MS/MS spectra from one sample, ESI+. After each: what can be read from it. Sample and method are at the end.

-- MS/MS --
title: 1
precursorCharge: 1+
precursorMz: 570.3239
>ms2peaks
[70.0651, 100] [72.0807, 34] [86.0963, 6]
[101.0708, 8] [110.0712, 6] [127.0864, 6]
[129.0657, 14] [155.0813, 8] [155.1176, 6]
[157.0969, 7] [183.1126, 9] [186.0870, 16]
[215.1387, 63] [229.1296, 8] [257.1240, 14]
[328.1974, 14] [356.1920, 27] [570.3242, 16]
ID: Likely formula C25H43N7O8 ([M+H]+, ion C25H44N7O8+). Class: Polypeptides. Elutes at 3.6 min.
Peaks: 570.3242: C25H44N7O8+ (precursor); 356.1920: C15H26N5O5+; 257.1240: C10H17N4O4+; 229.1296: C9H17N4O3+; 215.1387: C10H19N2O3+; 186.0870: C7H12N3O3+; 183.1126: C9H15N2O2+; 157.0969: C7H13N2O2+; 155.1176: C8H15N2O+; 155.0813: C7H11N2O2+; 129.0657: C5H9N2O2+; 127.0864: C6H11N2O+; 110.0712: C5H8N3+; 101.0708: C4H9N2O+; 86.0963: C5H12N+; 72.0807: C4H10N+; 70.0651: C4H8N+
Possible structures for C25H43N7O8 [M+H]+ (probability): CC(N)C(=O)NCC(=O)NCC(=O)NC(C)C(=O)NC(C(=O)N1CCCC1C(=O)NC(C(=O)O)C(C)C)C(C)C (in silico) 7%; CC(NC(=O)CN)C(=O)NCC(=O)NC(C)C(=O)NC(C(=O)N1CCCC1C(=O)NC(C(=O)O)C(C)C)C(C)C (in silico) 3%; not listed 90%

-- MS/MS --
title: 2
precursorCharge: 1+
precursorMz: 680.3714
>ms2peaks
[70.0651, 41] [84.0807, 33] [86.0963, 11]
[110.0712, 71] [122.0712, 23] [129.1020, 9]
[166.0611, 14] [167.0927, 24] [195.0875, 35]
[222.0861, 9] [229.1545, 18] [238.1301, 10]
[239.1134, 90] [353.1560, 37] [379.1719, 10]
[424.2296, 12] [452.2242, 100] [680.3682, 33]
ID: Likely formula C30H49N9O9 ([M+H]+, ion C30H50N9O9+). Elutes at 3.6 min.
Peaks: 680.3682: C30H50N9O9+ (precursor); 452.2242: C19H30N7O6+; 239.1134: C10H15N4O3+; 238.1301: C10H16N5O2+; 229.1545: C11H21N2O3+; 195.0875: C8H11N4O2+; 167.0927: C7H11N4O+; 166.0611: C7H8N3O2+; 129.1020: C6H13N2O+; 122.0712: C6H8N3+; 110.0712: C5H8N3+; 86.0963: C5H12N+; 84.0807: C5H10N+; 70.0651: C4H8N+

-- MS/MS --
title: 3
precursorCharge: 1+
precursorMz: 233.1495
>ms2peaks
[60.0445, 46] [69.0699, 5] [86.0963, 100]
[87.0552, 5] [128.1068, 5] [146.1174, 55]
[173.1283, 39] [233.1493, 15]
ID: Likely formula C10H20N2O4 ([M+H]+, ion C10H21N2O4+). Class: Carboxylic acids and derivatives. Elutes at 3.6 min.
Peaks: 233.1493: C10H21N2O4+ (precursor); 173.1283: C8H17N2O2+ loss of C2H4O2; 146.1174: C7H16NO2+ loss of C3H5NO2; 128.1068: C7H14NO+; 87.0552: C3H7N2O+; 86.0963: C5H12N+; 69.0699: C5H9+; 60.0445: C2H6NO+
Possible structures for C10H20N2O4 [M+H]+ (probability): CCC(C)C(NC(=O)C(N)CO)C(=O)OC (in silico) 12%; not listed 88%

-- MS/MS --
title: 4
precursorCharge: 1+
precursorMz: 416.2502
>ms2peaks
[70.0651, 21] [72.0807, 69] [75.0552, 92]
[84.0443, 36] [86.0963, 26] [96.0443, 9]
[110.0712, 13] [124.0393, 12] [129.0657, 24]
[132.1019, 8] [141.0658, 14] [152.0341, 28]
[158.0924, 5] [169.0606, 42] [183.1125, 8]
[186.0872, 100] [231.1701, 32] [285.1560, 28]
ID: Likely formula C18H33N5O6 ([M+H]+, ion C18H34N5O6+). Elutes at 3.6 min.
Peaks: 285.1560: C12H21N4O4+; 231.1701: C11H23N2O3+; 186.0872: C7H12N3O3+; 183.1125: C9H15N2O2+; 169.0606: C7H9N2O3+; 158.0924: C6H12N3O2+; 152.0341: C7H6NO3+; 141.0658: C6H9N2O2+; 132.1019: C6H14NO2+; 129.0657: C5H9N2O2+; 124.0393: C6H6NO2+; 110.0712: C5H8N3+; 96.0443: C5H6NO+; 86.0963: C5H12N+; 84.0443: C4H6NO+; 75.0552: C2H7N2O+; 72.0807: C4H10N+; 70.0651: C4H8N+

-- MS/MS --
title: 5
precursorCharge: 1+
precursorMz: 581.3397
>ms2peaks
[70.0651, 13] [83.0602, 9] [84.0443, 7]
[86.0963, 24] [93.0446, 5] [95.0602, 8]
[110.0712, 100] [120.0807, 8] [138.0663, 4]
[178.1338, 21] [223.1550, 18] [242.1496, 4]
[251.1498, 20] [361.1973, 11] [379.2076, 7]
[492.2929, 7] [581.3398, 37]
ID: Likely formula C26H44N8O7 ([M+H]+, ion C26H45N8O7+). Class: Polypeptides. Elutes at 3.6 min.
Peaks: 581.3398: C26H45N8O7+ (precursor); 492.2929: C23H38N7O5+ loss of C3H7NO2; 379.2076: C17H27N6O4+; 251.1498: C12H19N4O2+; 242.1496: C11H20N3O3+; 223.1550: C11H19N4O+; 178.1338: C10H16N3+; 138.0663: C6H8N3O+; 120.0807: C8H10N+; 110.0712: C5H8N3+; 95.0602: C5H7N2+; 93.0446: C5H5N2+; 86.0963: C5H12N+; 84.0443: C4H6NO+; 83.0602: C4H7N2+; 70.0651: C4H8N+
Possible structures for C26H44N8O7 [M+H]+ (probability): CC(C)CC(NC(=O)C(N)Cc1cnc[nH]1)C(=O)NC(CCC(N)=O)C(=O)NC(CC(C)C)C(=O)NC(C)C(=O)O (in silico) 8%; CC(C)CC(N)C(=O)NC(Cc1cnc[nH]1)C(=O)NC(CCC(N)=O)C(=O)NC(CC(C)C)C(=O)NC(C)C(=O)O (in silico) 4%; not listed 88%

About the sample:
Source: Mus musculus
Acquired on: Q Exactive
Sample metadata: material: cecum; extract: 70% methanol
Dataset: BAAT knockout mouse metabolome
